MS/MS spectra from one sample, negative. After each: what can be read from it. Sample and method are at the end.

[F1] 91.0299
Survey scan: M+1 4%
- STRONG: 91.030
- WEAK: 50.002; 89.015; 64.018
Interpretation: Likely formula C5H4N2 ([M-H]-, ion C5H3N2-). Confidence 0.94. Retention time: 8.4 min. Collision energy 30.
Chance of each structure for C5H4N2 [M-H]-: Pyrrole-2-carbonitrile, N#Cc1ccc[nH]1: 0.14; 1H-pyrrole-3-carbonitrile, N#Cc1cc[nH]c1: 0.12; none of these: 0.74
Peaks: 50.002: C3N- loss of C2H3N; 64.018: C4H2N- loss of HCN; 91.030: precursor

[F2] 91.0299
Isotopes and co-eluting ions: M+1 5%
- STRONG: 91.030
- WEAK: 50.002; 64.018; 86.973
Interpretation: Likely formula C5H4N2 ([M-H]-, ion C5H3N2-). Confidence 0.98. Retention time: 8.2 min. Collision energy 30.
Chance of each structure for C5H4N2 [M-H]-: Pyrrole-2-carbonitrile, N#Cc1ccc[nH]1: 0.19; 1H-pyrrole-3-carbonitrile, N#Cc1cc[nH]c1: 0.09; none of these: 0.72
Peaks: 50.002: C3N- loss of C2H3N; 64.018: C4H2N- loss of HCN; 91.030: precursor

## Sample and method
Organism or sample type: Homo sapiens
Acquired on: Thermo Q Exactive Plus Orbitrap
Sample: method: HILIC amide, negative mode, 1,2-13C-glucose labelling; genotype: doxycycline-inducible NRF2 knockdown (shNRF2); strain: A549; material: cultured cells; treatment: Cell Count; cell type: shNRF2-Luciferase
Dataset: NRF2 supports non-small cell lung cancer growth independently of CBP/p300-enhanced glutathione synthesis: Using 1,2-13C-glucose to measure PPP Flux in A549 cells (Part 3 of 3)
